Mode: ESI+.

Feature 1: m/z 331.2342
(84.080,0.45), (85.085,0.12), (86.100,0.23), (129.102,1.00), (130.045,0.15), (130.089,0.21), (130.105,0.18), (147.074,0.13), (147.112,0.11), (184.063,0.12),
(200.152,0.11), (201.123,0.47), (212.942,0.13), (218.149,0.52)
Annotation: The ion is C15H31N4O4+. Elutes at 50 s.
Assigned peaks: 218.149: C9H20N3O3+ loss of C6H11NO | 201.123: C9H17N2O3+ loss of C6H14N2O | 147.112: C6H15N2O2+ loss of C9H16N2O2 | 84.080: C5H10N+
Structure candidates for C15H30N4O4 [M+H]+, most likely first: Ile-Lys-Ala, CCC(C)C(N)C(=O)NC(CCCCN)C(=O)NC(C)C(=O)O (0.14) | isoleucylalanyllysine, CCC(C)C(N)C(=O)NC(C)C(=O)NC(CCCCN)C(=O)O (0.13) | Lys-Ala-Ile, CCC(C)C(NC(=O)C(C)NC(=O)C(N)CCCCN)C(=O)O (0.08) | Lys-Ile-Ala, CCC(C)C(NC(=O)C(N)CCCCN)C(=O)NC(C)C(=O)O (0.06) | leucylalanyllysine, CC(C)CC(N)C(=O)NC(C)C(=O)NC(CCCCN)C(=O)O (0.05) | none of these (0.54)

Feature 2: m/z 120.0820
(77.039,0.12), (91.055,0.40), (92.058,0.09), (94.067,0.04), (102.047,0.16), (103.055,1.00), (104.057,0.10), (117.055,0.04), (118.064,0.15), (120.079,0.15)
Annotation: The ion is C8H10N+. Elutes at 59 s.
Assigned peaks: 103.055: C8H7+ loss of NH3 | 102.047: C8H6+• | 91.055: C7H7+ loss of CH3N | 77.039: C6H5+ loss of C2H5N

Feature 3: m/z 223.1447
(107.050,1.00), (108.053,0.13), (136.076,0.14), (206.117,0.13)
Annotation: The ion is C12H19N2O2+. Class: Benzene and substituted derivatives. Elutes at 59 s.
Assigned peaks: 206.117: C12H16NO2+ loss of NH3 | 136.076: C8H10NO+ loss of C4H9NO | 107.050: C7H7O+ loss of C5H12N2O

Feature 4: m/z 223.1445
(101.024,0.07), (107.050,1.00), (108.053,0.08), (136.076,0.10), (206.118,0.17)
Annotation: The ion is C12H19N2O2+. Class: Benzene and substituted derivatives. Elutes at 75 s.
Assigned peaks: 206.118: C12H16NO2+ loss of NH3 | 136.076: C8H10NO+ loss of C4H9NO | 107.050: C7H7O+ loss of C5H12N2O

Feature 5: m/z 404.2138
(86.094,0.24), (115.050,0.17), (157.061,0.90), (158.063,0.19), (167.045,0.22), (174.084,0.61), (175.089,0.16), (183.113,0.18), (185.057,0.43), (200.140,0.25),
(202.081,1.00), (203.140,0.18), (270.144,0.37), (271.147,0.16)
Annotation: Ion C16H30N5O7+, likely [M+H]+ of C16H29N5O7; structure open. Elutes at 121 s.
Assigned peaks: 270.144: C12H20N3O4+ loss of C4H10N2O3 | 203.140: C9H19N2O3+ | 202.081: C7H12N3O4+ | 185.057: C7H9N2O4+ | 183.113: C9H15N2O2+ | 167.045: C7H7N2O3+ | 157.061: C6H9N2O3+ | 115.050: C4H7N2O2+
Structure candidates for C16H29N5O7 [M+H]+, most likely first: CC(C)CC(NC(=O)C(CC(N)=O)NC(=O)C(N)CO)C(=O)NC(C)C(=O)O (in silico) (0.12) | CCC(C)C(NC(=O)C(CC(N)=O)NC(=O)C(N)CO)C(=O)NC(C)C(=O)O (in silico) (0.04) | none of these (0.84)

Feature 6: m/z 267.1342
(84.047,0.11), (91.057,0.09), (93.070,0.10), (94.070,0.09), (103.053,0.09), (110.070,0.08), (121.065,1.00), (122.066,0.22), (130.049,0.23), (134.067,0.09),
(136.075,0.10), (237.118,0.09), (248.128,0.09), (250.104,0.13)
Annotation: Ion C13H19N2O4+, likely [M+H]+ of C13H18N2O4; structure open. Elutes at 147 s.
Assigned peaks: 136.075: C8H10NO+ loss of C5H9NO3 | 130.049: C5H8NO3+ loss of C8H11NO | 121.065: C8H9O+ loss of C5H10N2O3 | 103.053: C8H7+ loss of C5H12N2O4 | 93.070: C7H9+ loss of C6H10N2O4
Structure candidates for C13H18N2O4 [M+H]+, most likely first: gamma-glutamyltyramine, NC(CCC(=O)NCCc1ccc(O)cc1)C(=O)O (0.28) | NC(=O)CCC(NCCc1ccc(O)cc1)C(=O)O (0.17) | none of these (0.55)

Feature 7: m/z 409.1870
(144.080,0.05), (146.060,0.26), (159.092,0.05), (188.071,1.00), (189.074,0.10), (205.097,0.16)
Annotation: The ion is C22H25N4O4+. Class: Indoles and derivatives. Elutes at 158 s.
Assigned peaks: 205.097: C11H13N2O2+ | 188.071: C11H10NO2+ | 159.092: C10H11N2+ | 146.060: C9H8NO+ | 144.080: C10H10N+
Structure candidates for C11H12N2O2 [2M+H]+, most likely first: Tryptophan, NC(Cc1c[nH]c2ccccc12)C(=O)O (0.30) | none of these (0.70)

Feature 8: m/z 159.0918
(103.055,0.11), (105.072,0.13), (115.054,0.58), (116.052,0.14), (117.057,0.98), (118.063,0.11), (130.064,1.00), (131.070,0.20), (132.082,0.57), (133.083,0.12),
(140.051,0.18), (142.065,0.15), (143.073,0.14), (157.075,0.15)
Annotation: Ion C10H11N2+, likely [M+H]+ of C10H10N2; structure open. Class: Indoles and derivatives. Elutes at 159 s.
Assigned peaks: 143.073: C10H9N+• | 142.065: C10H8N+ loss of NH3 | 132.082: C9H10N+ loss of HCN | 130.064: C9H8N+ loss of CH3N | 117.057: C8H7N+• | 115.054: C9H7+ loss of CH4N2 | 103.055: C8H7+ loss of C2H4N2
Structure candidates for C10H10N2 [M+H]+, most likely first: 1,2,3,4-tetrahydropyrrolo[2,3-b]indole, c1ccc2c3c([nH]c2c1)NCC3 (0.39) | 3-(aziridin-2-yl)-1H-indole, c1ccc2c(C3CN3)c[nH]c2c1 (0.10) | 2-(1H-indol-3-yl)ethanimine, N=CCc1c[nH]c2ccccc12 (0.06) | none of these (0.45)

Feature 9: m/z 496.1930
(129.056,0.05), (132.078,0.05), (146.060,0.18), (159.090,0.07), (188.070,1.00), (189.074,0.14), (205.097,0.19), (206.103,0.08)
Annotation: The ion is C22H30N3O10+. Class: Carboxylic acids and derivatives. Elutes at 168 s.
Assigned peaks: 205.097: C11H13N2O2+ | 188.070: C11H10NO2+ | 146.060: C9H8NO+

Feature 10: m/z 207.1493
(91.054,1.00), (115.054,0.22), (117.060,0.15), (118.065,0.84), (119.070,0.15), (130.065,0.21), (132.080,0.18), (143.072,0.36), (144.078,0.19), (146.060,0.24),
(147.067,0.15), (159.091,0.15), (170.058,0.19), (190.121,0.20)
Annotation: Ion C12H19N2O+, likely [M+H]+ of C12H18N2O; structure open. Elutes at 179 s.
Assigned peaks: 190.121: C12H16NO+ loss of NH3 | 159.091: C10H11N2+ loss of C2H8O | 147.067: C9H9NO+• | 143.072: C10H9N+• | 132.080: C9H10N+ loss of C3H9NO | 130.065: C9H8N+ loss of C3H11NO | 118.065: C8H8N+ loss of C4H11NO | 115.054: C9H7+ loss of C3H12N2O | 91.054: C7H7+ loss of C5H12N2O

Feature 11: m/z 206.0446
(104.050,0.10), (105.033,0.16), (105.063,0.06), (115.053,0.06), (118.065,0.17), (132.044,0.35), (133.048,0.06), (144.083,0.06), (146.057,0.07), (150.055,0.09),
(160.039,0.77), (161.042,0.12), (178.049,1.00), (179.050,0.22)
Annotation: Tentative: xanthurenic acid (C10H7NO4, [M+H]+), O=C(O)c1cc(O)c2cccc(O)c2n1, or a close isomer. Compound class: Organoheterocyclic compounds / Quinolines and derivatives. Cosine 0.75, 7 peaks. Elutes at 198 s.
Assigned peaks: 178.049: C9H8NO3+ loss of CO | 160.039: C9H6NO2+ loss of CH2O2 | 132.044: C8H6NO+ loss of C2H2O3 | 104.050: C7H6N+ loss of C3H2O4

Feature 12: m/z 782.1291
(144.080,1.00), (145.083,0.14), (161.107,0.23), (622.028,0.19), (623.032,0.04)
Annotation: Unassigned. Elutes at 203 s.

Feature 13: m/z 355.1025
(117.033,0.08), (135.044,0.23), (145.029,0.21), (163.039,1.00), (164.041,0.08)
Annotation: [M+H]+, C16H18O9, O=C(C=Cc1ccc(O)c(O)c1)OC1CC(O)(C(=O)O)CC(O)C1O, Chlorogenic Acid [level 2] The isomer Cryptochlorogenic acid (O=C(C=Cc1ccc(O)c(O)c1)OC1C(O)CC(O)(C(=O)O)CC1O) fits about as well. (Organic oxygen compounds > Organooxygen compounds). Elutes at 216 s.
Assigned peaks: 163.039: C9H7O3+ loss of C7H12O6 | 145.029: C9H5O2+ | 135.044: C8H7O2+ | 117.033: C8H5O+

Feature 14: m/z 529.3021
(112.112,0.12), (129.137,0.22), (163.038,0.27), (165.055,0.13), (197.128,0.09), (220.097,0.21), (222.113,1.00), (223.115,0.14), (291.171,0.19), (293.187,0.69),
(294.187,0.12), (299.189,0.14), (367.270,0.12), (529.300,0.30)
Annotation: Ion C28H41N4O6+, likely [M+H]+ of C28H40N4O6; structure open. Class: Phenols. Elutes at 243 s.
Assigned peaks: 529.300: C28H41N4O6+ (precursor) | 367.270: C19H35N4O3+ loss of C9H6O3 | 299.189: C19H25NO2+• | 293.187: C16H25N2O3+ | 291.171: C16H23N2O3+ | 222.113: C12H16NO3+ | 220.097: C12H14NO3+ | 197.128: C10H17N2O2+ | 165.055: C9H9O3+ | 163.038: C9H7O3+ | 129.137: C7H17N2+ | 112.112: C7H14N+

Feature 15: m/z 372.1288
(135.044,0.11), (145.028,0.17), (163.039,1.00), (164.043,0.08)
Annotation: Ion C16H22NO9+, likely [M+NH4]+ of C16H18O9; structure open. Class: Cinnamic acids and derivatives. Elutes at 251 s.
Assigned peaks: 163.039: C9H7O3+ | 145.028: C9H5O2+ | 135.044: C8H7O2+
Structure candidates for C16H18O9 [M+NH4]+, most likely first: Chlorogenic Acid, O=C(C=Cc1ccc(O)c(O)c1)OC1CC(O)(C(=O)O)CC(O)C1O (0.10) | none of these (0.90)

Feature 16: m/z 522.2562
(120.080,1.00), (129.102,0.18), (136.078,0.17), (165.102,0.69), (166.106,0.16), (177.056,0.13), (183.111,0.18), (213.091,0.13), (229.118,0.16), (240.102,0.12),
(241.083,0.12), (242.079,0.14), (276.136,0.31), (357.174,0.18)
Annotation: Ion C24H36N5O8+, likely [M+H]+ of C24H35N5O8; structure open. Elutes at 260 s.
Assigned peaks: 357.174: C15H25N4O6+ loss of C9H11NO2 | 241.083: C10H13N2O5+ | 240.102: C15H14NO2+ | 229.118: C10H17N2O4+ | 213.091: C14H13O2+ | 183.111: C7H13N5O+• | 177.056: C10H9O3+ | 165.102: C9H13N2O+
Structure candidates for C24H35N5O8 [M+H]+, most likely first: CC(C)C(NC(=O)C(CCC(=O)O)NC(=O)C(CCC(N)=O)NC(=O)C(N)Cc1ccccc1)C(=O)O (in silico) (0.21) | none of these (0.79)

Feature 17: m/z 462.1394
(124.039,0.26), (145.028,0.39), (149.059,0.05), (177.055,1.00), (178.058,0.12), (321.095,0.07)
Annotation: Ion C22H24NO10+, likely [M+H]+ of C22H23NO10; structure open. Class: Cinnamic acids and derivatives. Elutes at 271 s.
Assigned peaks: 321.095: C16H17O7+ loss of C6H7NO3 | 177.055: C10H9O3+ | 149.059: C9H9O2+ | 145.028: C9H5O2+ | 124.039: C6H6NO2+
Structure candidates for C22H23NO10 [M+H]+, most likely first: COc1cc(C=CC(=O)OCC2OC(OC(=O)c3cccnc3)C(O)C(O)C2O)ccc1O (in silico) (0.10) | COc1cc(C=CC(=O)OCC2OC([n+]3cccc(C(=O)[O-])c3)C(O)C(O)C2O)ccc1O (in silico) (0.06) | none of these (0.84)

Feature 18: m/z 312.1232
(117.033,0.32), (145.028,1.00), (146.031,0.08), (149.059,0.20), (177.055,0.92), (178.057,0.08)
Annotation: The ion is C18H18NO4+. Elutes at 307 s.
Assigned peaks: 177.055: C10H9O3+ loss of C8H9NO | 149.059: C9H9O2+ loss of C9H9NO2 | 145.028: C9H5O2+ loss of C9H13NO2 | 117.033: C8H5O+ loss of C10H13NO3

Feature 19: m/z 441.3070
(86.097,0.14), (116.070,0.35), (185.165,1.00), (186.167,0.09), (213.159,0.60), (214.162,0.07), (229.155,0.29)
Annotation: Ion C22H41N4O5+, likely [M+H]+ of C22H40N4O5; structure open. Elutes at 310 s.
Assigned peaks: 229.155: C11H21N2O3+ | 213.159: C11H21N2O2+ | 185.165: C10H21N2O+ | 116.070: C5H10NO2+ | 86.097: C5H12N+

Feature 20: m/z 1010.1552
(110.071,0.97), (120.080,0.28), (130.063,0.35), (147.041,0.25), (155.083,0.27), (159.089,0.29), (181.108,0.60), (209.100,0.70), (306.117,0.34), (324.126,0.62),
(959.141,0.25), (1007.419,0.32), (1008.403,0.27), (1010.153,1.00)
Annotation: Unknown. Elutes at 322 s.

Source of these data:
Sample origin: Solanum tuberosum
Mass spectrometer: maXis Impact
Sample metadata: strain: Russet Burbank; flesh color: White; material: potato tuber; treatment: Microwaved; method: C18 reversed-phase, positive polarity, maXis Impact
Study: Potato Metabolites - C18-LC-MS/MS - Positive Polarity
